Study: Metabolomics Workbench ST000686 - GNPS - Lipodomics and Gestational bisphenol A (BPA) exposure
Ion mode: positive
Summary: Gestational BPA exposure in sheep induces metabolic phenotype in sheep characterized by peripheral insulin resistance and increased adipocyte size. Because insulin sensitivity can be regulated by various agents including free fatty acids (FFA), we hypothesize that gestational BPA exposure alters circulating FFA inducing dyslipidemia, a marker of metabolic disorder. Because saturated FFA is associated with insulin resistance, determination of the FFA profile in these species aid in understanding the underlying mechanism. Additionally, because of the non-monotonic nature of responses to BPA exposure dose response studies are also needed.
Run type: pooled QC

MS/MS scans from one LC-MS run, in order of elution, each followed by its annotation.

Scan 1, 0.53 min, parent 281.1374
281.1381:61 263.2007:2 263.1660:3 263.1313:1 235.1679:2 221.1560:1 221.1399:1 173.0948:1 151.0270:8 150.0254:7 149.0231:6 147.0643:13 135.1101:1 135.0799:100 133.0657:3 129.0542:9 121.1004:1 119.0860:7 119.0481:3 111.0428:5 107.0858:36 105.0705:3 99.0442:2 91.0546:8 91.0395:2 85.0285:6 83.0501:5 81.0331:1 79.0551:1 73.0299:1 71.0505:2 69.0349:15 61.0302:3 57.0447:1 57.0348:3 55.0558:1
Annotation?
The ion is C15H21O5+. Estimated probability 0.99.
Peak formulas, by exact mass: 69.0349 C4H5O+ | 83.0501 C5H7O+ | 85.0285 C4H5O2+ | 91.0546 C7H7+ | 107.0858 C8H11+ | 111.0428 C6H7O2+ | 119.0860 C9H11+ | 129.0542 C6H9O3+ | 135.0799 C9H11O+ | 147.0643 C6H11O4+ | 149.0231 C8H5O3+ | 281.1381 precursor

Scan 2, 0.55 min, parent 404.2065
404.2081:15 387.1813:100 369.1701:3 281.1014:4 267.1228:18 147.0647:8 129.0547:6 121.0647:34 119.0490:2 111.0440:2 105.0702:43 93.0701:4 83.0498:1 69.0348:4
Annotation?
Ion C22H30NO6+, likely [M+NH4]+ of C22H26O6; structure open. Estimated probability 0.99.
Peak formulas, by exact mass: 105.0702 C8H9+ | 121.0647 C8H9O+ | 129.0547 C6H9O3+ | 147.0647 C6H11O4+ | 267.1228 C14H19O5+ | 387.1813 C22H27O6+ (NH3 lost) | 404.2081 precursor
Ranked candidates for C22H26O6 [M+NH4]+: Cc1ccc(C2OC3COC(c4ccc(C)cc4)OC3C(C(O)CO)O2)cc1, p=47% | Cc1cccc(C2OC3COC(c4cccc(C)c4)OC3C(C(O)CO)O2)c1, p=6% | Cc1ccccc1C1OC2COC(c3ccccc3C)OC2C(C(O)CO)O1, p=5% | Cc1ccc(C2OCC(C3OC(c4ccc(C)cc4)OC3C(O)CO)O2)cc1, p=4% | none of these, p=38%

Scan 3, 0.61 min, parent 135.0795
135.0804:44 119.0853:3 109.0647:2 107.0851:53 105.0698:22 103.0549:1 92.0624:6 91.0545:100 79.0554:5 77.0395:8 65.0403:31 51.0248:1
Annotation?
Ion C9H11O+, likely [M+H]+ of C9H10O; structure open. Likely class: Benzene and substituted derivatives. Estimated probability 0.97.
Peak formulas, by exact mass: 77.0395 C6H5+ (C3H6O lost) | 79.0554 C6H7+ (C3H4O lost) | 91.0545 C7H7+ (C2H4O lost) | 105.0698 C8H9+ (CH2O lost) | 107.0851 C8H11+ (CO lost) | 135.0804 precursor
Ranked candidates for C9H10O [M+H]+: 3,4-Dimethylbenzaldehyde, Cc1ccc(C=O)cc1C, p=10% | 2,4-Dimethylbenzaldehyde, Cc1ccc(C=O)c(C)c1, p=10% | none of these, p=80%

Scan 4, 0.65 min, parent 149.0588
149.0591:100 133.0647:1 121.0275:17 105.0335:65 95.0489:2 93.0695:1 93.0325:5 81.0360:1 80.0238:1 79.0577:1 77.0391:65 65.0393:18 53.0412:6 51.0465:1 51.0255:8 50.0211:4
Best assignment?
The ion is C9H9O2+. Estimated probability 1.00.
Peak formulas, by exact mass: 65.0393 C5H5+ (C4H4O2 lost) | 77.0391 C6H5+ (C3H4O2 lost) | 93.0325 C6H5O+ (C3H4O lost) | 105.0335 C7H5O+ (C2H4O lost) | 121.0275 C7H5O2+ (C2H4 lost) | 149.0591 precursor
Ranked candidates: 2-Hydroxyethyl benzoate, O=C(OCCO)c1ccccc1 as [M+H-H2O]+, p=39% | 2-phenyl-1,3-dioxolan-2-ol, OC1(c2ccccc2)OCCO1 as [M+H-H2O]+, p=6% | Vinyl benzoate, C=COC(=O)c1ccccc1 as [M+H]+, p=6% | Cinnamic acid, O=C(O)C=Cc1ccccc1 as [M+H]+, p=4% | none of these, p=45%

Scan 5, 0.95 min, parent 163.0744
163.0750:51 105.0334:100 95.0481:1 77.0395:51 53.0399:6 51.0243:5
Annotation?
The ion is C10H11O2+. Estimated probability 1.00.
Peak formulas, by exact mass: 51.0243 C4H3+ | 53.0399 C4H5+ | 77.0395 C6H5+ (C4H6O2 lost) | 105.0334 C7H5O+ (C3H6O lost) | 163.0750 precursor
Ranked candidates: Allyl benzoate, C=CCOC(=O)c1ccccc1 as [M+H]+, p=32% | Benzoylacetone, CC(=O)CC(=O)c1ccccc1 as [M+H]+, p=7% | cyclopropyl benzoate, O=C(OC1CC1)c1ccccc1 as [M+H]+, p=4% | 3-hydroxypropyl benzoate, O=C(OCCCO)c1ccccc1 as [M+H-H2O]+, p=3% | 2-hydroxypropyl benzoate, CC(O)COC(=O)c1ccccc1 as [M+H-H2O]+, p=3% | none of these, p=51%

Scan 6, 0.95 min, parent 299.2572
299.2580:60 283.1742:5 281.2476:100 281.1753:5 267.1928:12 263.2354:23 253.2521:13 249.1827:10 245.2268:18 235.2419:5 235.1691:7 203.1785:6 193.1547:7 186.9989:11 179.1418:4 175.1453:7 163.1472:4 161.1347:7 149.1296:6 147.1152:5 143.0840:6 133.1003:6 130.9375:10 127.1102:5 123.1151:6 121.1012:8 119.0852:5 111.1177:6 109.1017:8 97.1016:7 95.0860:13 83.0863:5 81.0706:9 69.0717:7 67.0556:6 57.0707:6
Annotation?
Ion C18H35O3+, likely [M+H]+ of C18H34O3; structure open. Estimated probability 0.94.
Peak formulas, by exact mass: 57.0707 C4H9+ | 67.0556 C5H7+ | 81.0706 C6H9+ | 83.0863 C6H11+ | 95.0860 C7H11+ | 97.1016 C7H13+ | 109.1017 C8H13+ | 111.1177 C8H15+ | 119.0852 C9H11+ | 121.1012 C9H13+ | 127.1102 C8H15O+ | 133.1003 C10H13+ | 163.1472 C12H19+ | 203.1785 C15H23+ (C3H12O3 lost) | 235.2419 C17H31+ (CH2O2 + H2O lost) | 245.2268 C18H29+ (3 H2O lost) | 253.2521 C17H33O+ (CH2O2 lost) | 263.2354 C18H31O+ (2 H2O lost) | 281.2476 C18H33O2+ (H2O lost) | 299.2580 precursor
Ranked candidates for C18H34O3 [M+H]+: 10-Oxooctadecanoic acid, CCCCCCCCC(=O)CCCCCCCCC(=O)O, p=16% | FA 18:1+1O, CCCCCCCCC1OC1CCCCCCCC(=O)O, p=7% | 9-Oxooctadecanoic acid, CCCCCCCCCC(=O)CCCCCCCC(=O)O, p=4% | 8-oxo-octadecanoic acid, CCCCCCCCCCC(=O)CCCCCCC(=O)O, p=4% | none of these, p=69%

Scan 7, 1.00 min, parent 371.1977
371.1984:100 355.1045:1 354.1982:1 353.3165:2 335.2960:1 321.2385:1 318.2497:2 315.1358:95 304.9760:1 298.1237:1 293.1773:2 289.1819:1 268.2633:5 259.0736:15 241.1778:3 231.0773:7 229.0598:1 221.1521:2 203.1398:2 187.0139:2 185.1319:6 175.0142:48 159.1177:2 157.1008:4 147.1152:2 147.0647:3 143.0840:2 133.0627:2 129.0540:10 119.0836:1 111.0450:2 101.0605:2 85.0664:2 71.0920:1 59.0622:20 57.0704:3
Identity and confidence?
The ion is C21H27N2O4+. This ion alone may not settle the call. Estimated probability 0.93.
Peak formulas, by exact mass: 129.0540 C6H9O3+ | 157.1008 C12H13+ | 185.1319 C14H17+ | 231.0773 C12H11N2O3+ | 315.1358 C17H19N2O4+ (C4H8 lost) | 371.1984 precursor

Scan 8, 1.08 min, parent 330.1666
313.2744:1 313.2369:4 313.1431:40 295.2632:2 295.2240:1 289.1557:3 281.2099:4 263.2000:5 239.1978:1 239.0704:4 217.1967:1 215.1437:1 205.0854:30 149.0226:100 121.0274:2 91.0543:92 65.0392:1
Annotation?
Benzyl butyl phthalate, CCCCOC(=O)c1ccccc1C(=O)OCc1ccccc1 or a close isomer (C19H20O4, [M+NH4]+). Estimated probability 0.99.
Peak formulas, by exact mass: 91.0543 C7H7+ | 149.0226 C8H5O3+ | 205.0854 C12H13O3+ | 313.1431 C19H21O4+ (NH3 lost)
Ranked candidates for C19H20O4 [M+NH4]+: Benzyl butyl phthalate, CCCCOC(=O)c1ccccc1C(=O)OCc1ccccc1, p=99% | none of these, p=1%

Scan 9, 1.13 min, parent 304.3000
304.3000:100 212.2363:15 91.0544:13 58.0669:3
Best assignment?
Benzododecinium, CCCCCCCCCCCC[N+](C)(C)Cc1ccccc1 or a close isomer (C21H38N, [M]+). Likely class: Benzene and substituted derivatives. Estimated probability 0.96.
Peak formulas, by exact mass: 91.0544 C7H7+ | 212.2363 C14H30N+ (C7H8 lost) | 304.3000 precursor
Ranked candidates for C21H38N [M]+: Benzododecinium, CCCCCCCCCCCC[N+](C)(C)Cc1ccccc1, p=96% | none of these, p=4%

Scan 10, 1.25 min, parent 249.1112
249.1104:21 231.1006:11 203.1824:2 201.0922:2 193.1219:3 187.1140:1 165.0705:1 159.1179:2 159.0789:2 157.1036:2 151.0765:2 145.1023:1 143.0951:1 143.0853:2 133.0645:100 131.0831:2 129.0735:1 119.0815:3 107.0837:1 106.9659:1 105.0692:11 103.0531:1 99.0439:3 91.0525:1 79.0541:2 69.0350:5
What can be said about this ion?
The ion is C14H17O4+. Estimated probability 1.00.
Peak formulas, by exact mass: 105.0692 C8H9+ | 133.0645 C9H9O+ | 231.1006 C14H15O3+ (H2O lost) | 249.1104 precursor

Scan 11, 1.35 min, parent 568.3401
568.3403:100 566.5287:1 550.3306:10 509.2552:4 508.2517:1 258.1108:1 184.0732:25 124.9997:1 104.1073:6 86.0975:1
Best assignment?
LPC 22:6, C30H50NO7P, [M+H]+; lysophosphatidylcholine by its class-specific fragments.
Peak formulas, by exact mass: 104.1073 C5H14NO+ | 124.9997 C2H6O4P+ | 184.0732 C5H15NO4P+ | 550.3306 C30H49NO6P+ (H2O lost) | 568.3403 precursor

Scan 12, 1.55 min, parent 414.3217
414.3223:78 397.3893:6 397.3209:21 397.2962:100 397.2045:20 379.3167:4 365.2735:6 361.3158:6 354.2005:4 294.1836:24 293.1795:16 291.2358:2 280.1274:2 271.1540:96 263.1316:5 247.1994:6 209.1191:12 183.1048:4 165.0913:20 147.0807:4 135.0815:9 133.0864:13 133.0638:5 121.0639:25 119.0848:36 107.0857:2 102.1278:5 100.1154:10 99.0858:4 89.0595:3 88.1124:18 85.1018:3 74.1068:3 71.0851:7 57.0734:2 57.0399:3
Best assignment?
The ion is C23H44NO5+. Estimated probability 0.99.
Peak formulas, by exact mass: 71.0851 C5H11+ | 119.0848 C9H11+ | 121.0639 C8H9O+ | 133.0638 C9H9O+ | 135.0815 C9H11O+ | 165.0913 C10H13O2+ | 271.1540 C14H23O5+ | 397.2962 C23H41O5+ (NH3 lost) | 414.3223 precursor

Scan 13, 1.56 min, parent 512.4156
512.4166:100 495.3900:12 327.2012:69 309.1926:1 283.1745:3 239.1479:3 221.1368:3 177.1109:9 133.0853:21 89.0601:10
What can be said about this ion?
Ion C26H58NO8+, likely [M+NH4]+ of C26H54O8; structure open. Likely class: Organooxygen compounds. Estimated probability 0.97.
Peak formulas, by exact mass: 89.0601 C4H9O2+ | 133.0853 C6H13O3+ | 177.1109 C8H17O4+ | 221.1368 C10H21O5+ | 283.1745 C12H27O7+ | 327.2012 C14H31O8+ | 495.3900 C26H55O8+ (NH3 lost) | 512.4166 precursor
Ranked candidates for C26H54O8 [M+NH4]+: Dodecylheptaglycol, CCCCCCCCCCCCOCCOCCOCCOCCOCCOCCOCCO, p=18% | CCCCCCCCCCC(C)OCCOCCOCCOCCOCCOCCOCCO (in silico), p=7% | CCCCCCCC(CCCC)OCCOCCOCCOCCOCCOCCOCCO, p=6% | none of these, p=69%

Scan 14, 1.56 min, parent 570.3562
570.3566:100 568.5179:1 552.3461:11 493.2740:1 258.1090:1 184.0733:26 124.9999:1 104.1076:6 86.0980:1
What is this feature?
Fragments are those of a lysophosphatidylcholine. Mass fits LPC 22:5, C30H52NO7P, as [M+H]+.
Peak formulas, by exact mass: 104.1076 C5H14NO+ | 124.9999 C2H6O4P+ | 184.0733 C5H15NO4P+ | 552.3461 C30H51NO6P+ (H2O lost) | 570.3566 precursor

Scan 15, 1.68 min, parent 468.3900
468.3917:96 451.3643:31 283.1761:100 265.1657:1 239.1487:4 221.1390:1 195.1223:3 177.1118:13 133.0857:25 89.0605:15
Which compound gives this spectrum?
Ion C24H54NO7+, likely [M+NH4]+ of C24H50O7; structure open. Likely class: Organooxygen compounds. Estimated probability 0.98.
Peak formulas, by exact mass: 283.1761 C12H27O7+ | 451.3643 C24H51O7+ (NH3 lost) | 468.3917 precursor
Ranked candidates for C24H50O7 [M+NH4]+: Hexaethylene glycol monododecyl ether, CCCCCCCCCCCCOCCOCCOCCOCCOCCOCCO, p=45% | CCCCCCCCCCC(C)OCCOCCOCCOCCOCCOCCO (in silico), p=4% | CCCCCCCC(CCCC)OCCOCCOCCOCCOCCOCCO, p=3% | none of these, p=48%

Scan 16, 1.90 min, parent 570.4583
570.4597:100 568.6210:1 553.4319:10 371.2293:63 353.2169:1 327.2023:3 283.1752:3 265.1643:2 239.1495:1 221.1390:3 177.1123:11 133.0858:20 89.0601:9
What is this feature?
Ion C29H64NO9+, likely [M+NH4]+ of C29H60O9; structure open. Likely class: Organooxygen compounds. Estimated probability 0.96.
Peak formulas, by exact mass: 89.0601 C4H9O2+ | 133.0858 C6H13O3+ | 177.1123 C8H17O4+ | 221.1390 C10H21O5+ | 283.1752 C12H27O7+ | 327.2023 C14H31O8+ | 371.2293 C16H35O9+ | 553.4319 C29H61O9+ (NH3 lost) | 570.4597 precursor
Ranked candidates for C29H60O9 [M+NH4]+: CCCCCCCCCCCC(C)OCCOCCOCCOCCOCCOCCOCCOCCO, p=23% | CCCCCCCCCCCCCOCCOCCOCCOCCOCCOCCOCCOCCO, p=6% | CCCCCCC(CCCCCC)OCCOCCOCCOCCOCCOCCOCCOCCO (in silico), p=3% | none of these, p=68%

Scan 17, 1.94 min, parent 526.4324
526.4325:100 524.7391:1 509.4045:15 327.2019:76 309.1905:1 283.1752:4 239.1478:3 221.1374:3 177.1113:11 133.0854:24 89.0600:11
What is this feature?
Ion C27H60NO8+, likely [M+NH4]+ of C27H56O8; structure open. Likely class: Organooxygen compounds. Estimated probability 0.92.
Peak formulas, by exact mass: 283.1752 C12H27O7+ | 327.2019 C14H31O8+ | 509.4045 C27H57O8+ (NH3 lost) | 526.4325 precursor

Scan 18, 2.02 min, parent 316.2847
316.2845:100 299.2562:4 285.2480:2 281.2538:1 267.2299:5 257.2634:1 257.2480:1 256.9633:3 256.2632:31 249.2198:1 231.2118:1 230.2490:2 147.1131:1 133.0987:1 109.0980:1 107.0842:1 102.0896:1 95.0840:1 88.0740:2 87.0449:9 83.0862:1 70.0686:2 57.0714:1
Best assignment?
The ion is C18H38NO3+. Estimated probability 1.00.
Peak formulas, by exact mass: 87.0449 C4H7O2+ | 230.2490 C14H32NO+ (C4H6O2 lost) | 256.2632 C16H34NO+ (C2H4O2 lost) | 257.2480 C16H33O2+ (C2H5NO lost) | 267.2299 C17H31O2+ (CH7NO lost) | 299.2562 C18H35O3+ (NH3 lost) | 316.2845 precursor
Ranked candidates for C18H37NO3 [M+H]+: 2-[dodecyl(2-hydroxyethyl)amino]ethyl acetate, CCCCCCCCCCCCN(CCO)CCOC(C)=O, p=26% | none of these, p=74%
